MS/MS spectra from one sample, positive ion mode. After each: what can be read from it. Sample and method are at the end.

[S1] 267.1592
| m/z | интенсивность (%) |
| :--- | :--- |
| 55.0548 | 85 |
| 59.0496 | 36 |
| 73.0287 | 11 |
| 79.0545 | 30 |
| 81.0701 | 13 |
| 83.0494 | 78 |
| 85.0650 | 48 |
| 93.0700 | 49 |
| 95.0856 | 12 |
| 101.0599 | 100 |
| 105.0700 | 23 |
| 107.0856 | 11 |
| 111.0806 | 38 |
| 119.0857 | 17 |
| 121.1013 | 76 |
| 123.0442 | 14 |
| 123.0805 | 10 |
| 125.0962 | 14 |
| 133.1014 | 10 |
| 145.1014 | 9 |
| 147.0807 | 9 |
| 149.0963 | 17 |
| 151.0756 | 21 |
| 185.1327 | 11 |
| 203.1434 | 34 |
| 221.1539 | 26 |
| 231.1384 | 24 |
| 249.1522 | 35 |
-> Ion formula C15H23O4+; adduct and structure open. Estimated probability 1.00. Observed at 3.1 min.
Fragment ions: 55.0548: C4H7+; 59.0496: C3H7O+; 73.0287: C3H5O2+; 79.0545: C6H7+; 81.0701: C6H9+; 83.0494: C5H7O+; 85.0650: C5H9O+; 93.0700: C7H9+; 95.0856: C7H11+; 101.0599: C5H9O2+; 105.0700: C8H9+; 107.0856: C8H11+; 111.0806: C7H11O+; 119.0857: C9H11+; 123.0442: C7H7O2+; 123.0805: C8H11O+; 125.0962: C8H13O+; 147.0807: C10H11O+; 151.0756: C9H11O2+; 185.1327: C14H17+ (loss of CH6O4); 203.1434: C14H19O+ (loss of CH2O2 + H2O); 221.1539: C14H21O2+ (loss of CH2O2); 231.1384: C15H19O2+ (loss of 2 H2O)

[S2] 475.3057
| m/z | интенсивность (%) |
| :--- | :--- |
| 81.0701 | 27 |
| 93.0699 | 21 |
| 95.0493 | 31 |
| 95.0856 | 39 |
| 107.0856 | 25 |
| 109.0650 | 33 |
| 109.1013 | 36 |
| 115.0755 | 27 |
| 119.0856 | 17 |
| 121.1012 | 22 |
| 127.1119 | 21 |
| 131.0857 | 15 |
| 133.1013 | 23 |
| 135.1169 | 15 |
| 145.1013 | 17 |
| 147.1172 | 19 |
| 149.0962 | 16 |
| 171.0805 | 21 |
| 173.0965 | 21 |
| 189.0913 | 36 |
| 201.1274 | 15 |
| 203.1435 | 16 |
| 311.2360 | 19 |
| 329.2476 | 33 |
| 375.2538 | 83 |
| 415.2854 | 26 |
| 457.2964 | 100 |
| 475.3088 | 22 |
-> Ion formula C28H43O6+; adduct and structure open. Estimated probability 0.98. Observed at 3.1 min.
Fragment ions: 81.0701: C6H9+; 93.0699: C7H9+; 95.0493: C6H7O+; 95.0856: C7H11+; 107.0856: C8H11+; 109.0650: C7H9O+; 109.1013: C8H13+; 115.0755: C6H11O2+; 119.0856: C9H11+; 127.1119: C8H15O+; 171.0805: C12H11O+; 173.0965: C12H13O+; 189.0913: C12H13O2+; 201.1274: C14H17O+; 203.1435: C14H19O+; 311.2360: C22H31O+; 329.2476: C22H33O2+; 375.2538: C23H35O4+; 415.2854: C26H39O4+ (loss of C2H4O2); 457.2964: C28H41O5+ (loss of H2O); 475.3088: C28H43O6+ precursor

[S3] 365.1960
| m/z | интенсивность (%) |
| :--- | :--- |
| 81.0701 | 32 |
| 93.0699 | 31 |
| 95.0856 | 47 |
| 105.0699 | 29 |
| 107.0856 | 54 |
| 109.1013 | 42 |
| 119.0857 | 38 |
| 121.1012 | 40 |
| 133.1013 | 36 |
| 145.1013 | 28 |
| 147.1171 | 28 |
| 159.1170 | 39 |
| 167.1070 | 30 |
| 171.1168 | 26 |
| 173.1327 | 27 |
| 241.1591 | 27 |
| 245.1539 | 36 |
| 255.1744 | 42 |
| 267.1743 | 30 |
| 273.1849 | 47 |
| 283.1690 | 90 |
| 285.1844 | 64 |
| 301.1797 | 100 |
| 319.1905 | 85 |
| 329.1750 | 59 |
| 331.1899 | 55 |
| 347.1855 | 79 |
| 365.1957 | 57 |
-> Ion C20H29O6+, likely [M+H]+ of C20H28O6; structure open. Estimated probability 0.92. Observed at 3.1 min.
Fragment ions: 81.0701: C6H9+; 93.0699: C7H9+; 95.0856: C7H11+; 105.0699: C8H9+; 107.0856: C8H11+; 109.1013: C8H13+; 119.0857: C9H11+; 167.1070: C10H15O2+; 171.1168: C13H15+; 241.1591: C17H21O+; 245.1539: C16H21O2+; 255.1744: C18H23O+; 267.1743: C19H23O+ (loss of CH6O5); 273.1849: C18H25O2+ (loss of C2H4O4); 283.1690: C19H23O2+ (loss of CH6O4); 285.1844: C19H25O2+ (loss of CH4O4); 301.1797: C19H25O3+ (loss of CH2O2 + H2O); 319.1905: C19H27O4+ (loss of CH2O2); 329.1750: C20H25O4+ (loss of 2 H2O); 347.1855: C20H27O5+ (loss of H2O); 365.1957: C20H29O6+ precursor

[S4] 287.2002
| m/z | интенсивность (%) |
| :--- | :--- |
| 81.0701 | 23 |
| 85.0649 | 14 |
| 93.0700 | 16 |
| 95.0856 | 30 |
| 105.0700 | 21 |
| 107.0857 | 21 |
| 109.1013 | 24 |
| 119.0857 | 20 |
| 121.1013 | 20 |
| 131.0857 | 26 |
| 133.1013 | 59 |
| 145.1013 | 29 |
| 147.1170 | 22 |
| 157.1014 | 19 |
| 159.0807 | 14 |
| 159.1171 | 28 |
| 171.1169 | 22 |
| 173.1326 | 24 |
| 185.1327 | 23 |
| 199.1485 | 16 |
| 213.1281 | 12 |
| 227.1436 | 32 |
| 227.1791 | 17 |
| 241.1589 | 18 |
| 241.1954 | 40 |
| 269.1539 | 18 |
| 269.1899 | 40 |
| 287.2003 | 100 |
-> Ion formula C19H27O2+; adduct and structure open. Estimated probability 1.00. Observed at 3.1 min.
Fragment ions: 81.0701: C6H9+; 85.0649: C5H9O+; 93.0700: C7H9+; 95.0856: C7H11+; 105.0700: C8H9+; 107.0857: C8H11+; 109.1013: C8H13+; 119.0857: C9H11+; 157.1014: C12H13+; 159.0807: C11H11O+; 171.1169: C13H15+; 185.1327: C14H17+; 199.1485: C15H19+ (loss of C4H8O2); 213.1281: C15H17O+ (loss of C4H10O); 227.1436: C16H19O+ (loss of C3H8O); 227.1791: C17H23+ (loss of C2H4O2); 241.1589: C17H21O+ (loss of C2H6O); 241.1954: C18H25+ (loss of CH2O2); 269.1899: C19H25O+ (loss of H2O); 287.2003: C19H27O2+ precursor

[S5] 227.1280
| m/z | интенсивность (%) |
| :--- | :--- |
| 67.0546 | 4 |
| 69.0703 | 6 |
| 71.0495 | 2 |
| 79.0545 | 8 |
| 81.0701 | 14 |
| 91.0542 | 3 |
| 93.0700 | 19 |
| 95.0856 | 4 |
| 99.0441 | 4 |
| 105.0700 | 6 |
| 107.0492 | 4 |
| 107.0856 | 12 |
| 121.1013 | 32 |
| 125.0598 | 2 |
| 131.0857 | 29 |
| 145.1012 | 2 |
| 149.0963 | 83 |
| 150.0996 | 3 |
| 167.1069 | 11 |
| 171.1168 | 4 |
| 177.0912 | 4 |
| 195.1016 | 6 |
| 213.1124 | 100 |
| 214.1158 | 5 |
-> Ion C12H19O4+, likely [M+H]+ of C12H18O4; structure open. Estimated probability 0.97. Observed at 3.1 min.
Fragment ions: 69.0703: C5H9+; 79.0545: C6H7+; 81.0701: C6H9+; 93.0700: C7H9+; 95.0856: C7H11+; 105.0700: C8H9+; 107.0492: C7H7O+; 107.0856: C8H11+; 167.1069: C10H15O2+ (loss of C2H4O2); 195.1016: C11H15O3+ (loss of CH4O); 213.1124: C11H17O4+ (loss of CH2)

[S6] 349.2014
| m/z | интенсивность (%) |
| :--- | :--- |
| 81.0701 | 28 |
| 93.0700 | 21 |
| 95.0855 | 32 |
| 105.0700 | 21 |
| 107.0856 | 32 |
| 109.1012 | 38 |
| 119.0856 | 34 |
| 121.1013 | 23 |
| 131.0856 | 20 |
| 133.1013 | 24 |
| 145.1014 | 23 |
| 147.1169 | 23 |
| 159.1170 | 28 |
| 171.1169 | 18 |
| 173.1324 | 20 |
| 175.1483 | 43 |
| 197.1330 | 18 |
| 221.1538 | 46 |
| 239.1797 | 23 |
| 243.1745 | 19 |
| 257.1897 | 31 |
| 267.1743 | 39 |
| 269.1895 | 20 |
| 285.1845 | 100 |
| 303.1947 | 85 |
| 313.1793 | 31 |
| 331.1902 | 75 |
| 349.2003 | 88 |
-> Ion formula C20H29O5+; adduct and structure open. Estimated probability 1.00. Observed at 3.1 min.
Fragment ions: 81.0701: C6H9+; 93.0700: C7H9+; 95.0855: C7H11+; 105.0700: C8H9+; 107.0856: C8H11+; 109.1012: C8H13+; 119.0856: C9H11+; 171.1169: C13H15+; 175.1483: C13H19+; 197.1330: C15H17+; 221.1538: C14H21O2+; 239.1797: C18H23+; 243.1745: C17H23O+; 257.1897: C18H25O+ (loss of C2H4O4); 267.1743: C19H23O+ (loss of CH6O4); 269.1895: C19H25O+ (loss of CH4O4); 285.1845: C19H25O2+ (loss of CH2O2 + H2O); 303.1947: C19H27O3+ (loss of CH2O2); 313.1793: C20H25O3+ (loss of 2 H2O); 331.1902: C20H27O4+ (loss of H2O); 349.2003: C20H29O5+ precursor

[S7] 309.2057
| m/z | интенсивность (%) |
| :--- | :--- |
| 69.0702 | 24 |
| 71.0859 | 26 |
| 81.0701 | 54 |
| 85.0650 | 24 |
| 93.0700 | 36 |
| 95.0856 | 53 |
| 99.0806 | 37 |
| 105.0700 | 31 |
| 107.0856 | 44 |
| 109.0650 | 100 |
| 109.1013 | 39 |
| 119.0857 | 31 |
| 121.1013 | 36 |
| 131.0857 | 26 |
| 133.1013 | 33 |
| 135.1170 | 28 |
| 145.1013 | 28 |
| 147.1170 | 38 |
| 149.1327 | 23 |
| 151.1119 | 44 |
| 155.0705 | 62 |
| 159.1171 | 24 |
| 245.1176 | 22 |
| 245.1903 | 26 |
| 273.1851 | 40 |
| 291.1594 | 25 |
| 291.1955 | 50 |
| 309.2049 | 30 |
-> Ion formula C18H29O4+; adduct and structure open. Estimated probability 0.99. Observed at 3.1 min.
Fragment ions: 69.0702: C5H9+; 71.0859: C5H11+; 81.0701: C6H9+; 85.0650: C5H9O+; 93.0700: C7H9+; 95.0856: C7H11+; 99.0806: C6H11O+; 105.0700: C8H9+; 107.0856: C8H11+; 109.0650: C7H9O+; 109.1013: C8H13+; 119.0857: C9H11+; 149.1327: C11H17+; 151.1119: C10H15O+; 155.0705: C8H11O3+; 245.1903: C17H25O+ (loss of CH2O2 + H2O); 273.1851: C18H25O2+ (loss of 2 H2O); 291.1955: C18H27O3+ (loss of H2O); 309.2049: C18H29O4+ precursor

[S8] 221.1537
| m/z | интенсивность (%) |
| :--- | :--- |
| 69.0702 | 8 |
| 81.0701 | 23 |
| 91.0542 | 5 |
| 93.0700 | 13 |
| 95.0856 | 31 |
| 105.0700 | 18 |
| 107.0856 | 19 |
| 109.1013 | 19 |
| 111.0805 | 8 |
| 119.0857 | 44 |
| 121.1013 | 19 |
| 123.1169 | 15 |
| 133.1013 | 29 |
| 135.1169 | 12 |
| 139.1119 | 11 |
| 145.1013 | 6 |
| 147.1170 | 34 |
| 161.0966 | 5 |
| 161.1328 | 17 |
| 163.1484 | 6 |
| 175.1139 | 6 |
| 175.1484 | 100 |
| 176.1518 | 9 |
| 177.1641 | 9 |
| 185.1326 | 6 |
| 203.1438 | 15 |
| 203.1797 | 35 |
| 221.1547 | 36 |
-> Ion formula C14H21O2+; adduct and structure open. Estimated probability 1.00. Observed at 3.2 min.
Structure candidates, most likely first: 1-oxacyclopentadeca-7,10,13-trien-2-one, O=C1CCCCC=CCC=CCC=CCO1 as [M+H]+ 0.06; 1a,1b-dihomo-jasmonic acid, CCC=CCC1C(=O)CCC1CCCC(=O)O as [M+H-H2O]+ 0.06; C=C1CCC=C(C)CCC2CC(=O)OCC12 as [M+H]+ 0.03; none of these 0.85
Fragment ions: 69.0702: C5H9+; 81.0701: C6H9+; 91.0542: C7H7+; 93.0700: C7H9+; 95.0856: C7H11+; 105.0700: C8H9+; 107.0856: C8H11+; 109.1013: C8H13+; 111.0805: C7H11O+; 119.0857: C9H11+; 139.1119: C9H15O+ (loss of C5H6O); 161.0966: C11H13O+ (loss of C3H8O); 161.1328: C12H17+ (loss of C2H4O2); 163.1484: C12H19+ (loss of C2H2O2); 175.1484: C13H19+ (loss of CH2O2); 177.1641: C13H21+ (loss of CO2); 185.1326: C14H17+ (loss of 2 H2O); 203.1438: C14H19O+ (loss of H2O); 221.1547: C14H21O2+ precursor

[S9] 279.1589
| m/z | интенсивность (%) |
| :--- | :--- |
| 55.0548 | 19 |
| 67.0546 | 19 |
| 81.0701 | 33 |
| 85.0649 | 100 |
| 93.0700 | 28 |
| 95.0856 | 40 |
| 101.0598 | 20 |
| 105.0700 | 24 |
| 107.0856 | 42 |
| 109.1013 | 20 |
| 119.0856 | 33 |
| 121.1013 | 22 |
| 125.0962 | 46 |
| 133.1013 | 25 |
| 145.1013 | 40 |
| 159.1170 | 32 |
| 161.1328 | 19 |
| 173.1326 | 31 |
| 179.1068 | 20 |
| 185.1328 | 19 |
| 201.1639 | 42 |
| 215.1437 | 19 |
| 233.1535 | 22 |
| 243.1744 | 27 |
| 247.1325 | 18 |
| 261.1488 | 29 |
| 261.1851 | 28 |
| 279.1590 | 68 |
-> Ion formula C16H23O4+; adduct and structure open. Estimated probability 0.99. Observed at 3.2 min.
Fragment ions: 55.0548: C4H7+; 67.0546: C5H7+; 81.0701: C6H9+; 85.0649: C5H9O+; 93.0700: C7H9+; 95.0856: C7H11+; 101.0598: C5H9O2+; 105.0700: C8H9+; 107.0856: C8H11+; 109.1013: C8H13+; 119.0856: C9H11+; 125.0962: C8H13O+; 161.1328: C12H17+; 179.1068: C11H15O2+; 185.1328: C14H17+ (loss of C2H6O4); 201.1639: C15H21+ (loss of CH2O4); 215.1437: C15H19O+ (loss of CH2O2 + H2O); 233.1535: C15H21O2+ (loss of CH2O2); 247.1325: C15H19O3+ (loss of CH4O); 261.1488: C16H21O3+ (loss of H2O); 279.1590: C16H23O4+ precursor

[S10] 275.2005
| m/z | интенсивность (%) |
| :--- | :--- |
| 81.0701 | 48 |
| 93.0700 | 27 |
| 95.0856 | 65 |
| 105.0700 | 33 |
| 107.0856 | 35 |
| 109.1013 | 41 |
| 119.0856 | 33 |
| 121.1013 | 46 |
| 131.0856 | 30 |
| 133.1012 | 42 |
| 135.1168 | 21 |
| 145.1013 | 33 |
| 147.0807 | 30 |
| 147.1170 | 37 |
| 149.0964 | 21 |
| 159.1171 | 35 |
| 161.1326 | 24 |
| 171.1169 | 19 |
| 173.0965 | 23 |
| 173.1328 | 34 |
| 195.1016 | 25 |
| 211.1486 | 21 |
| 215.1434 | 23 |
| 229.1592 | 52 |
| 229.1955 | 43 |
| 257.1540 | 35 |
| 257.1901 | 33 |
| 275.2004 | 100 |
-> Ion formula C18H27O2+; adduct and structure open. Estimated probability 1.00. Observed at 3.2 min.
Fragment ions: 81.0701: C6H9+; 93.0700: C7H9+; 95.0856: C7H11+; 105.0700: C8H9+; 107.0856: C8H11+; 109.1013: C8H13+; 119.0856: C9H11+; 147.0807: C10H11O+; 161.1326: C12H17+; 171.1169: C13H15+; 173.0965: C12H13O+; 211.1486: C16H19+ (loss of C2H8O2); 215.1434: C15H19O+ (loss of C3H8O); 229.1592: C16H21O+ (loss of C2H6O); 229.1955: C17H25+ (loss of CH2O2); 257.1901: C18H25O+ (loss of H2O); 275.2004: C18H27O2+ precursor

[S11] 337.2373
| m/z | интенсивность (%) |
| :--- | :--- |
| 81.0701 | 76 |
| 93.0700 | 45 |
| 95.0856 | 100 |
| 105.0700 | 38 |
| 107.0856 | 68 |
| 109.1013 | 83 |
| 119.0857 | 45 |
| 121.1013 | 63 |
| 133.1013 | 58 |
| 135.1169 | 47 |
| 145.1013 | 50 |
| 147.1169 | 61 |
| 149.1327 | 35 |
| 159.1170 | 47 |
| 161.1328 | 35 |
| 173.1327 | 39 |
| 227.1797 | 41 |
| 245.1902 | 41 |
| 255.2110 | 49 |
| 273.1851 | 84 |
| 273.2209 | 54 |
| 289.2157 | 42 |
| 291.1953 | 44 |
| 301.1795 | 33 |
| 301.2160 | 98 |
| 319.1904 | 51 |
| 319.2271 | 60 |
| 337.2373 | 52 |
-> Ion formula C20H33O4+; adduct and structure open. Estimated probability 1.00. Observed at 3.2 min.
Fragment ions: 81.0701: C6H9+; 93.0700: C7H9+; 95.0856: C7H11+; 105.0700: C8H9+; 107.0856: C8H11+; 109.1013: C8H13+; 119.0857: C9H11+; 149.1327: C11H17+; 161.1328: C12H17+; 227.1797: C17H23+; 245.1902: C17H25O+ (loss of C3H8O3); 255.2110: C19H27+ (loss of CH6O4); 273.1851: C18H25O2+ (loss of C2H8O2); 273.2209: C19H29O+ (loss of CH2O2 + H2O); 289.2157: C19H29O2+ (loss of CH4O2); 291.1953: C18H27O3+ (loss of C2H6O); 301.2160: C20H29O2+ (loss of 2 H2O); 319.2271: C20H31O3+ (loss of H2O); 337.2373: C20H33O4+ precursor

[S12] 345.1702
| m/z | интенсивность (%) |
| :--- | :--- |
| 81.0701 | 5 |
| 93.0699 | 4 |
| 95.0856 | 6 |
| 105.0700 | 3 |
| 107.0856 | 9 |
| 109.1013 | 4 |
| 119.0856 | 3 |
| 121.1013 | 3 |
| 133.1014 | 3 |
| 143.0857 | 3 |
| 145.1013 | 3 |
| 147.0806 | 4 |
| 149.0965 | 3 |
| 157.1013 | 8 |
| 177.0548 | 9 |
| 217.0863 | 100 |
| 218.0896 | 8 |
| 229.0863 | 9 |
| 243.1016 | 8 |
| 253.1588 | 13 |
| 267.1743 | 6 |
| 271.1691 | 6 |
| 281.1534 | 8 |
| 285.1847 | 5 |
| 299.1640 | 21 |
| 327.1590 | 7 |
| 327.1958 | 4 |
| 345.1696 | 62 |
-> Ion formula C20H25O5+; adduct and structure open. Class: Prenol lipids. Estimated probability 1.00. Observed at 3.2 min.
Fragment ions: 81.0701: C6H9+; 95.0856: C7H11+; 107.0856: C8H11+; 109.1013: C8H13+; 157.1013: C12H13+; 177.0548: C10H9O3+; 217.0863: C13H13O3+; 229.0863: C14H13O3+; 243.1016: C15H15O3+; 253.1588: C18H21O+ (loss of C2H4O4); 267.1743: C19H23O+ (loss of CH2O4); 271.1691: C18H23O2+ (loss of C2H2O3); 281.1534: C19H21O2+ (loss of CH2O2 + H2O); 299.1640: C19H23O3+ (loss of CH2O2); 327.1590: C20H23O4+ (loss of H2O); 345.1696: C20H25O5+ precursor

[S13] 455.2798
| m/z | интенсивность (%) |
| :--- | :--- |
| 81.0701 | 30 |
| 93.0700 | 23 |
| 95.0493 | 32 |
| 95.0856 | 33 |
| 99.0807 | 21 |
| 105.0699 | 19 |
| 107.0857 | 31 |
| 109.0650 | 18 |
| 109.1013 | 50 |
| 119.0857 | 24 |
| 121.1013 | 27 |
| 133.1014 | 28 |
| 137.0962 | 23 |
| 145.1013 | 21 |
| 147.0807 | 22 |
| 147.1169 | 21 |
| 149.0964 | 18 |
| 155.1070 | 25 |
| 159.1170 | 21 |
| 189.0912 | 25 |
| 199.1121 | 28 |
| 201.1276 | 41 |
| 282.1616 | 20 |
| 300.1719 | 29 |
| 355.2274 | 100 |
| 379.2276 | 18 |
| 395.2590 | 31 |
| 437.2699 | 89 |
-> Best ion formula, uncertain: C28H39O5+. Estimated probability 0.70. Observed at 3.2 min.
Fragment ions: 81.0701: C6H9+; 93.0700: C7H9+; 95.0493: C6H7O+; 95.0856: C7H11+; 99.0807: C6H11O+; 105.0699: C8H9+; 107.0857: C8H11+; 109.0650: C7H9O+; 109.1013: C8H13+; 119.0857: C9H11+; 137.0962: C9H13O+; 147.0807: C10H11O+; 155.1070: C9H15O2+; 189.0912: C12H13O2+; 199.1121: C14H15O+; 201.1276: C14H17O+; 282.1616: C19H22O2+•; 300.1719: C19H24O3+•; 355.2274: C23H31O3+; 379.2276: C25H31O3+ (loss of C3H8O2); 395.2590: C26H35O3+ (loss of C2H4O2); 437.2699: C28H37O4+ (loss of H2O)

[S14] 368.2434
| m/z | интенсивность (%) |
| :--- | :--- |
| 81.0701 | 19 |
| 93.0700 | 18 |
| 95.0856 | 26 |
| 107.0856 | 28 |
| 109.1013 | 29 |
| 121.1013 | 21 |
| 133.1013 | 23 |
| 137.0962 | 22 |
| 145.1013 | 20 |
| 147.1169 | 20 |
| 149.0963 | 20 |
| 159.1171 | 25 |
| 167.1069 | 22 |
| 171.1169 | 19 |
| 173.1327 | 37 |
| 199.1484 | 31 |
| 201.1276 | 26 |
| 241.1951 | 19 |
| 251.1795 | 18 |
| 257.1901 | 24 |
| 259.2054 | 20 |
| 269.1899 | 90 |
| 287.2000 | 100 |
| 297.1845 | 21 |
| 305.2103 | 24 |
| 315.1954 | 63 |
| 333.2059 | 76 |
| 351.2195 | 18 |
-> Ion C20H34NO5+, likely [M+NH4]+ of C20H30O5; structure open. Estimated probability 0.97. Observed at 3.2 min.
Fragment ions: 81.0701: C6H9+; 93.0700: C7H9+; 95.0856: C7H11+; 107.0856: C8H11+; 109.1013: C8H13+; 137.0962: C9H13O+; 167.1069: C10H15O2+; 171.1169: C13H15+; 199.1484: C15H19+; 201.1276: C14H17O+; 241.1951: C18H25+; 251.1795: C19H23+; 257.1901: C18H25O+; 259.2054: C18H27O+; 269.1899: C19H25O+ (loss of CH9NO4); 287.2000: C19H27O2+ (loss of CH7NO3); 297.1845: C20H25O2+ (loss of H9NO3); 305.2103: C19H29O3+ (loss of CH5NO2); 315.1954: C20H27O3+ (loss of 2 H2O + NH3); 333.2059: C20H29O4+ (loss of H2O + NH3)

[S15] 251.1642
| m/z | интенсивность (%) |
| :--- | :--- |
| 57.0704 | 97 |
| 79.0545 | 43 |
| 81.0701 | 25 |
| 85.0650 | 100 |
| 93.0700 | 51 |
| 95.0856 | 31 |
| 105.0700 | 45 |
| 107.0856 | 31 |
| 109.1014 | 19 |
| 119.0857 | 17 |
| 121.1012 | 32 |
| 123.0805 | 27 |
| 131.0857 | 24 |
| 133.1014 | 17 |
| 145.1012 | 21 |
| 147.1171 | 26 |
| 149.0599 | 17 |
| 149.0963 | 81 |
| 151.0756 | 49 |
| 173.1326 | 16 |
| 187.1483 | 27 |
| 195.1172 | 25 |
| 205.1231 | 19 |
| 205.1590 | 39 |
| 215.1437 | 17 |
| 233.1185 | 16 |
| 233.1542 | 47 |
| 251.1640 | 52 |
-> Ion C15H23O3+, likely [M+H]+ of C15H22O3; structure open. Estimated probability 0.85. Observed at 3.2 min.
Fragment ions: 57.0704: C4H9+; 79.0545: C6H7+; 81.0701: C6H9+; 85.0650: C5H9O+; 93.0700: C7H9+; 95.0856: C7H11+; 105.0700: C8H9+; 107.0856: C8H11+; 109.1014: C8H13+; 119.0857: C9H11+; 123.0805: C8H11O+; 149.0599: C9H9O2+; 151.0756: C9H11O2+; 187.1483: C14H19+ (loss of CH2O2 + H2O); 205.1231: C13H17O2+ (loss of C2H6O); 205.1590: C14H21O+ (loss of CH2O2); 215.1437: C15H19O+ (loss of 2 H2O); 233.1542: C15H21O2+ (loss of H2O); 251.1640: C15H23O3+ precursor

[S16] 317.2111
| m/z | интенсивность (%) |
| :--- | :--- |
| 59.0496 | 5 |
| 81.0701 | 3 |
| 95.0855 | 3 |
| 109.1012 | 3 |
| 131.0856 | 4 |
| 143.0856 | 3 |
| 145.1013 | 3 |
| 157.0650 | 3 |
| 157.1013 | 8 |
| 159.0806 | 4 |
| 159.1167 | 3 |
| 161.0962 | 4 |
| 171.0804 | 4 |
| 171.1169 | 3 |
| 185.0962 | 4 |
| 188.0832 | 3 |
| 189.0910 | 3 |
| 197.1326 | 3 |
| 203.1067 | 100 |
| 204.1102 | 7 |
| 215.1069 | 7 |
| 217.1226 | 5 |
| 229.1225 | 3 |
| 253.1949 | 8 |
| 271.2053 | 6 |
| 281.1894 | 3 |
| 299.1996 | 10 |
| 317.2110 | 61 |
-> Ion formula C20H29O3+; adduct and structure open. Estimated probability 1.00. Observed at 3.3 min.
Fragment ions: 59.0496: C3H7O+; 157.1013: C12H13+; 161.0962: C11H13O+; 203.1067: C13H15O2+; 215.1069: C14H15O2+; 217.1226: C14H17O2+; 253.1949: C19H25+ (loss of CH2O2 + H2O); 271.2053: C19H27O+ (loss of CH2O2); 299.1996: C20H27O2+ (loss of H2O); 317.2110: C20H29O3+ precursor

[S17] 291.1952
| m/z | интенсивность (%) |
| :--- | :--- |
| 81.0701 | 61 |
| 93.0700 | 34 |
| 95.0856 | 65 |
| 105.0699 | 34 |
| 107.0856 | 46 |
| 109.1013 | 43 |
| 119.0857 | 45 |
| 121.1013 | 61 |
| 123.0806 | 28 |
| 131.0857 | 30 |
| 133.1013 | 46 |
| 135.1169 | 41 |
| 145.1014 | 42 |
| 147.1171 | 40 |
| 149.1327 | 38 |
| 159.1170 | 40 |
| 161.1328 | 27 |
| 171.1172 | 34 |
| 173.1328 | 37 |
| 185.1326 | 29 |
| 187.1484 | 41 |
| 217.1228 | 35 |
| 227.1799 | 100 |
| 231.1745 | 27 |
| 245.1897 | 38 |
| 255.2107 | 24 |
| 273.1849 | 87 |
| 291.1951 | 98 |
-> Ion formula C18H27O3+; adduct and structure open. Estimated probability 1.00. Observed at 3.3 min.
Fragment ions: 81.0701: C6H9+; 93.0700: C7H9+; 95.0856: C7H11+; 105.0699: C8H9+; 107.0856: C8H11+; 109.1013: C8H13+; 119.0857: C9H11+; 123.0806: C8H11O+; 149.1327: C11H17+; 161.1328: C12H17+; 171.1172: C13H15+; 185.1326: C14H17+; 187.1484: C14H19+; 217.1228: C14H17O2+ (loss of C4H10O); 227.1799: C17H23+ (loss of CH2O2 + H2O); 231.1745: C16H23O+ (loss of C2H4O2); 245.1897: C17H25O+ (loss of CH2O2); 273.1849: C18H25O2+ (loss of H2O); 291.1951: C18H27O3+ precursor

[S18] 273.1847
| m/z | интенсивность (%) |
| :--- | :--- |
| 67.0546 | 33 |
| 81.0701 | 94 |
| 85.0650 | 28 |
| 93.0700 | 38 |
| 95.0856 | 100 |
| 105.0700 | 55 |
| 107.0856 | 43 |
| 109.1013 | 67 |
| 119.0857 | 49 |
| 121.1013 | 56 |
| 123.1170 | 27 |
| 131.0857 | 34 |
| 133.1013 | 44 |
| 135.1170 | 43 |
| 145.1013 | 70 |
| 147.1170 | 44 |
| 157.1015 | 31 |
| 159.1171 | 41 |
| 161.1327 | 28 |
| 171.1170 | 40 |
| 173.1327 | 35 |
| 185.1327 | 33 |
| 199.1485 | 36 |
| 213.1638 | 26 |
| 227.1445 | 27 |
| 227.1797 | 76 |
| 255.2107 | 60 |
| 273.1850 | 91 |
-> Ion formula C18H25O2+; adduct and structure open. Estimated probability 1.00. Observed at 3.3 min.
Fragment ions: 67.0546: C5H7+; 81.0701: C6H9+; 85.0650: C5H9O+; 93.0700: C7H9+; 95.0856: C7H11+; 105.0700: C8H9+; 107.0856: C8H11+; 109.1013: C8H13+; 119.0857: C9H11+; 157.1015: C12H13+; 161.1327: C12H17+; 171.1170: C13H15+; 185.1327: C14H17+ (loss of C4H8O2); 199.1485: C15H19+ (loss of C3H6O2); 213.1638: C16H21+ (loss of C2H4O2); 227.1797: C17H23+ (loss of CH2O2); 273.1850: C18H25O2+ precursor

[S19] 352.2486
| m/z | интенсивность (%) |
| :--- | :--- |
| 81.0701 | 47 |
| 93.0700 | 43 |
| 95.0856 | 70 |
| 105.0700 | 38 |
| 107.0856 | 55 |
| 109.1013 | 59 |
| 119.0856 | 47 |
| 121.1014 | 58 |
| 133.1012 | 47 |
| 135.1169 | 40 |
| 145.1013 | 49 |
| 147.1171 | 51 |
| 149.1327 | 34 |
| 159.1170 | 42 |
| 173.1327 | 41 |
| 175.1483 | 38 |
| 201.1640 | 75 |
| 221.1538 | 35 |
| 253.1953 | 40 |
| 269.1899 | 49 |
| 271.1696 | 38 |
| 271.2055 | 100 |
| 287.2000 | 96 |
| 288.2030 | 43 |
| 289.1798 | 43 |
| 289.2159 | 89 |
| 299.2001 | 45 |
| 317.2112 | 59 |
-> Ion C20H34NO4+, likely [M+NH4]+ of C20H30O4; structure open. Class: Prenol lipids. Estimated probability 0.99. Observed at 3.3 min.
Structure candidates for C20H30O4 [M+NH4]+, most likely first: Agathic acid, C=C1CCC2C(C)(C(=O)O)CCCC2(C)C1CCC(C)=CC(=O)O 0.10; C=C1CCC2C(C)(C(=O)O)CCCC2(C)C1CCC1(C)OC1C=O 0.04; CC(C)C1(O)C=C2C(=O)CC3C(C)(C(=O)O)CCCC3(C)C2CC1 0.04; none of these 0.82
Fragment ions: 81.0701: C6H9+; 93.0700: C7H9+; 95.0856: C7H11+; 105.0700: C8H9+; 107.0856: C8H11+; 109.1013: C8H13+; 119.0856: C9H11+; 149.1327: C11H17+; 175.1483: C13H19+; 201.1640: C15H21+; 221.1538: C14H21O2+; 253.1953: C19H25+ (loss of CH9NO4); 269.1899: C19H25O+ (loss of CH9NO3); 271.1696: C18H23O2+ (loss of C2H11NO2); 271.2055: C19H27O+ (loss of CH7NO3); 287.2000: C19H27O2+ (loss of CH7NO2); 289.1798: C18H25O3+ (loss of C2H9NO); 289.2159: C19H29O2+ (loss of CH5NO2); 299.2001: C20H27O2+ (loss of 2 H2O + NH3); 317.2112: C20H29O3+ (loss of H2O + NH3)

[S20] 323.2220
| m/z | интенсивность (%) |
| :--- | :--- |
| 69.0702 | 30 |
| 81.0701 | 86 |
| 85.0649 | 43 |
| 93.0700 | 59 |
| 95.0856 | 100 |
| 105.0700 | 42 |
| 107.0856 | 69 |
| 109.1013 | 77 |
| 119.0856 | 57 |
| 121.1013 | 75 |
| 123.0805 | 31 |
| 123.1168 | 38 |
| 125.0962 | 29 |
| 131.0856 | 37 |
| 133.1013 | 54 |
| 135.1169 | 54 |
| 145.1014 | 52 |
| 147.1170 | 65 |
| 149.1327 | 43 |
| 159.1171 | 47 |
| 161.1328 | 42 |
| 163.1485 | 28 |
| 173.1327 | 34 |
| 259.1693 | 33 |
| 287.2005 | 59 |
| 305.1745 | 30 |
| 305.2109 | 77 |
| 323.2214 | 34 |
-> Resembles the [M+H-2H2O]+ spectrum of FA 18:2;O3 (m/z 293.2111); the precursor differs by +CH2O. (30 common, 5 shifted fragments) Ion formula C19H31O4+. The link is tentative. Observed at 3.3 min.
Fragment ions: 69.0702: C5H9+; 81.0701: C6H9+; 85.0649: C5H9O+; 93.0700: C7H9+; 95.0856: C7H11+; 105.0700: C8H9+; 107.0856: C8H11+; 109.1013: C8H13+; 119.0856: C9H11+; 123.0805: C8H11O+; 125.0962: C8H13O+; 149.1327: C11H17+; 161.1328: C12H17+; 287.2005: C19H27O2+ (loss of 2 H2O); 305.2109: C19H29O3+ (loss of H2O); 323.2214: C19H31O4+ precursor

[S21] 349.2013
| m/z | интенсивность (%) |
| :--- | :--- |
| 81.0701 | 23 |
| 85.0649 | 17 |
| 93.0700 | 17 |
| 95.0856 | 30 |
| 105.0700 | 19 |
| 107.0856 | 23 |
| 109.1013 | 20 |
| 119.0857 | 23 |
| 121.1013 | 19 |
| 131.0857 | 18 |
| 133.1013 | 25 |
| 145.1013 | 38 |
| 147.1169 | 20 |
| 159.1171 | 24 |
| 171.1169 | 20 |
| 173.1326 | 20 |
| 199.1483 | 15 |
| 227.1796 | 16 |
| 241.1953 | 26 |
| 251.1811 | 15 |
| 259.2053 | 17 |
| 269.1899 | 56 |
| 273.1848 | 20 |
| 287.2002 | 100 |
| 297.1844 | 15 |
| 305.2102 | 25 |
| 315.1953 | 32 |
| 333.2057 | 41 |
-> Ion formula C20H29O5+; adduct and structure open. Estimated probability 0.99. Observed at 3.3 min.
Fragment ions: 81.0701: C6H9+; 85.0649: C5H9O+; 93.0700: C7H9+; 95.0856: C7H11+; 105.0700: C8H9+; 107.0856: C8H11+; 109.1013: C8H13+; 119.0857: C9H11+; 171.1169: C13H15+; 199.1483: C15H19+; 227.1796: C17H23+; 241.1953: C18H25+; 259.2053: C18H27O+ (loss of C2H2O4); 269.1899: C19H25O+ (loss of CH4O4); 273.1848: C18H25O2+ (loss of C2H4O3); 287.2002: C19H27O2+ (loss of CH2O3); 305.2102: C19H29O3+ (loss of CO2)

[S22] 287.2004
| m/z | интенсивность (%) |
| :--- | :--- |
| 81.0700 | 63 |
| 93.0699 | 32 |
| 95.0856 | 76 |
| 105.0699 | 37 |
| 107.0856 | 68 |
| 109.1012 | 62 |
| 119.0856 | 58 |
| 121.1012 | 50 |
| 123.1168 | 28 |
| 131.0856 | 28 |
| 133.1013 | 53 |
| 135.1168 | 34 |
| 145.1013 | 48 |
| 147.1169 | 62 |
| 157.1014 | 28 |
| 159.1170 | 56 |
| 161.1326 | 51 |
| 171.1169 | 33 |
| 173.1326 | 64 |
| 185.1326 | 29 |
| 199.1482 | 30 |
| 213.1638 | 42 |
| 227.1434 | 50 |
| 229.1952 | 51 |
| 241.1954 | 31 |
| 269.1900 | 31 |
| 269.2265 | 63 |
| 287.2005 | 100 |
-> Ion formula C19H27O2+; adduct and structure open. Estimated probability 1.00. Observed at 3.3 min.
Fragment ions: 81.0700: C6H9+; 93.0699: C7H9+; 95.0856: C7H11+; 105.0699: C8H9+; 107.0856: C8H11+; 109.1012: C8H13+; 119.0856: C9H11+; 157.1014: C12H13+; 161.1326: C12H17+; 171.1169: C13H15+; 185.1326: C14H17+; 199.1482: C15H19+ (loss of C4H8O2); 213.1638: C16H21+ (loss of C3H6O2); 227.1434: C16H19O+ (loss of C3H8O); 229.1952: C17H25+ (loss of C2H2O2); 241.1954: C18H25+ (loss of CH2O2); 269.1900: C19H25O+ (loss of H2O); 287.2005: C19H27O2+ precursor

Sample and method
Source given for the study: environmental samples
MS platform: Q Exactive
Preparation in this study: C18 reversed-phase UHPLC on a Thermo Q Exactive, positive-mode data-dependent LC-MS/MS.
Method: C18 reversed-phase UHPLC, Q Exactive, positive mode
Project: EMP 500 Metabolomics
Keywords: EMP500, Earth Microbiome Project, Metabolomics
